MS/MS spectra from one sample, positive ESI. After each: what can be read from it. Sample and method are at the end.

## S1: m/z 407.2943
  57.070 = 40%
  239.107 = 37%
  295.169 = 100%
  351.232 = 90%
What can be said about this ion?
Tentative composition C28H39O2+. RT = 1130 s.
Fragment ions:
- 57.070 C4H9+
- 239.107 C16H15O2+
- 295.169 C20H23O2+
- 351.232 C24H31O2+ (loss of C4H8)

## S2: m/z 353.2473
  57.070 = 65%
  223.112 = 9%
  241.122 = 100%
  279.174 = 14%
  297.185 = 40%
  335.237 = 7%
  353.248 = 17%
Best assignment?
Composition C24H33O2+; not identified further. Possibly formed in the source. RT = 1130 s.
Fragment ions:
- 57.070 C4H9+
- 223.112 C16H15O+
- 241.122 C16H17O2+
- 279.174 C20H23O+ (loss of C4H10O)
- 297.185 C20H25O2+ (loss of C4H8)
- 335.237 C24H31O+ (loss of H2O)
- 353.248 precursor

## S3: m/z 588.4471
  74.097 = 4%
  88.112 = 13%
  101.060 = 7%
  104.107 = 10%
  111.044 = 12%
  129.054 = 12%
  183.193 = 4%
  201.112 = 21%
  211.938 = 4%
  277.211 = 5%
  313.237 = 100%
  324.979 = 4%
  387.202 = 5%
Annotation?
Likely formula C32H58O8 ([M+NH4]+, ion C32H62NO8+). RT = 1118 s.
Fragment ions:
- 101.060 C5H9O2+
- 111.044 C6H7O2+
- 129.054 C6H9O3+
- 201.112 C10H17O4+
- 313.237 C18H33O4+

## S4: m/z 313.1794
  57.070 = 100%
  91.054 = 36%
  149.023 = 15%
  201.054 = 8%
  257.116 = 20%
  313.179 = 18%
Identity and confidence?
Tentative composition C20H25O3+. RT = 1129 s.
Fragment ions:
- 57.070 C4H9+
- 91.054 C7H7+
- 149.023 C8H5O3+
- 201.054 C12H9O3+
- 257.116 C16H17O3+ (loss of C4H8)
- 313.179 precursor

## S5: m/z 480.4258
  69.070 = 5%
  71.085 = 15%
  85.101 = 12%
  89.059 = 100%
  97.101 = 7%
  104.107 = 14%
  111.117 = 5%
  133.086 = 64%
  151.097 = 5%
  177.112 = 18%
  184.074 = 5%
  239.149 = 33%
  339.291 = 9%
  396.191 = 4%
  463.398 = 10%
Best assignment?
Likely formula C26H54O6 ([M+NH4]+, ion C26H58NO6+). Likely class: Organooxygen compounds. RT = 1123 s.
Fragment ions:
- 69.070 C5H9+
- 71.085 C5H11+
- 85.101 C6H13+
- 97.101 C7H13+
- 111.117 C8H15+
- 151.097 C6H15O4+
- 239.149 C10H23O6+
- 463.398 C26H55O6+ (loss of NH3)
Structure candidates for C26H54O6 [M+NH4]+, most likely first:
- 2-[2-[2-[2-(2-hexadecoxyethoxy)ethoxy]ethoxy]ethoxy]ethanol, CCCCCCCCCCCCCCCCOCCOCCOCCOCCOCCO 48%
- something else 52%

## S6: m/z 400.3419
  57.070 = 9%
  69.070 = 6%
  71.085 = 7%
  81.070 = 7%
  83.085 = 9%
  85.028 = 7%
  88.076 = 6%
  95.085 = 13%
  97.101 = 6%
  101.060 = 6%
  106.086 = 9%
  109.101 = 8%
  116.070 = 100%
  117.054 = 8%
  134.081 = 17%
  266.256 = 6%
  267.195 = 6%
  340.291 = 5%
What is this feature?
Composition C23H46NO4+; not identified further. RT = 1129 s.
Fragment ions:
- 57.070 C4H9+
- 69.070 C5H9+
- 71.085 C5H11+
- 81.070 C6H9+
- 83.085 C6H11+
- 85.028 C4H5O2+
- 88.076 C4H10NO+
- 95.085 C7H11+
- 97.101 C7H13+
- 101.060 C5H9O2+
- 106.086 C4H12NO2+
- 109.101 C8H13+
- 116.070 C5H10NO2+
- 117.054 C5H9O3+
- 134.081 C5H12NO3+

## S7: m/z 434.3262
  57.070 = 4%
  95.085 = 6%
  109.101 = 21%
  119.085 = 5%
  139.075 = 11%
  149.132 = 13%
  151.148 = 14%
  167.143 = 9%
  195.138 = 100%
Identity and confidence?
Composition C26H44NO4+; not identified further. RT = 1114 s.
Fragment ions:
- 57.070 C4H9+
- 95.085 C7H11+
- 109.101 C8H13+
- 119.085 C9H11+
- 139.075 C8H11O2+
- 149.132 C11H17+
- 151.148 C11H19+
- 167.143 C11H19O+
- 195.138 C12H19O2+

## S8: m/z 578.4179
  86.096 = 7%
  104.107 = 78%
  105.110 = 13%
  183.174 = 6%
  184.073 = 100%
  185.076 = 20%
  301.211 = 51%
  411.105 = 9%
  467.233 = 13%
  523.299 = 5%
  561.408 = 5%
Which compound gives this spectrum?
LPC 22:1, C30H60NO7P, [M+H]+; lysophosphatidylcholine by its class-specific fragments. Double-bond position and branching are not determined. RT = 1119 s.
Fragment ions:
- 86.096 C5H12N+
- 104.107 C5H14NO+
- 183.174 C12H23O+
- 184.073 C5H15NO4P+

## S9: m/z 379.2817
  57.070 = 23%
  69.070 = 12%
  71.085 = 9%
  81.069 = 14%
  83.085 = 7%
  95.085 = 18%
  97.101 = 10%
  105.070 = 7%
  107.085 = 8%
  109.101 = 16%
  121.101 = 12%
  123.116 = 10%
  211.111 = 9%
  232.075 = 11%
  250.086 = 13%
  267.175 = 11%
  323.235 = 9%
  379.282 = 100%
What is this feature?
Lipid MG 18:1 (C21H40O4, [M+Na]+); chains and positions are not fixed. This ion alone may not settle the call. RT = 1130 s.
Fragment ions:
- 57.070 C4H9+
- 69.070 C5H9+
- 71.085 C5H11+
- 81.069 C6H9+
- 83.085 C6H11+
- 95.085 C7H11+
- 97.101 C7H13+
- 105.070 C8H9+
- 107.085 C8H11+
- 109.101 C8H13+
- 121.101 C9H13+
- 123.116 C9H15+
- 379.282 precursor

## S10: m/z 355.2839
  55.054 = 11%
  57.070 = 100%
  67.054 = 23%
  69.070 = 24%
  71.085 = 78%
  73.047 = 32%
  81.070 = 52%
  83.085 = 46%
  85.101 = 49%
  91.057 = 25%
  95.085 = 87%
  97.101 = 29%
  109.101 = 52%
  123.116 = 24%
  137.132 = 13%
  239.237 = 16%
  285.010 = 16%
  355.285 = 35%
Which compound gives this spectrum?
Composition C21H39O4+; not identified further. RT = 1127 s.
Fragment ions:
- 55.054 C4H7+
- 57.070 C4H9+
- 67.054 C5H7+
- 69.070 C5H9+
- 71.085 C5H11+
- 81.070 C6H9+
- 83.085 C6H11+
- 85.101 C6H13+
- 95.085 C7H11+
- 97.101 C7H13+
- 109.101 C8H13+
- 123.116 C9H15+
- 137.132 C10H17+
- 239.237 C16H31O+
- 355.285 precursor

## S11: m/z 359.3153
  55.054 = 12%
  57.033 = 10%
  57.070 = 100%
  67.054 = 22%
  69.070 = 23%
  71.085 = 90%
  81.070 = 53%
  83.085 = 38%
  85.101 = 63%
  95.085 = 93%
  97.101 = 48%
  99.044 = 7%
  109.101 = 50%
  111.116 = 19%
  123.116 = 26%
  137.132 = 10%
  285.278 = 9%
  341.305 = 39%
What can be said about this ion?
MG 18:0, C21H42O4, [M+H]+ (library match). RT = 1129 s.
Fragment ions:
- 55.054 C4H7+
- 57.033 C3H5O+
- 57.070 C4H9+
- 67.054 C5H7+
- 69.070 C5H9+
- 71.085 C5H11+
- 81.070 C6H9+
- 83.085 C6H11+
- 85.101 C6H13+
- 95.085 C7H11+
- 97.101 C7H13+
- 109.101 C8H13+
- 111.116 C8H15+
- 123.116 C9H15+
- 137.132 C10H17+
- 341.305 C21H41O3+ (loss of H2O)

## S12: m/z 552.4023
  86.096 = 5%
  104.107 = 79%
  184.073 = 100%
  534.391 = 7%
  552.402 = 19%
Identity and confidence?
Lipid: LPC 20:0 (C28H58NO7P, [M+H]+). Branching and the place of the chain on the backbone are not determined. RT = 1115 s.
Fragment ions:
- 86.096 C5H12N+
- 104.107 C5H14NO+
- 184.073 C5H15NO4P+
- 534.391 C28H57NO6P+ (loss of H2O)
- 552.402 precursor

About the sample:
Source: Homo sapiens
Acquired on: Orbitrap Eclipse
Preparation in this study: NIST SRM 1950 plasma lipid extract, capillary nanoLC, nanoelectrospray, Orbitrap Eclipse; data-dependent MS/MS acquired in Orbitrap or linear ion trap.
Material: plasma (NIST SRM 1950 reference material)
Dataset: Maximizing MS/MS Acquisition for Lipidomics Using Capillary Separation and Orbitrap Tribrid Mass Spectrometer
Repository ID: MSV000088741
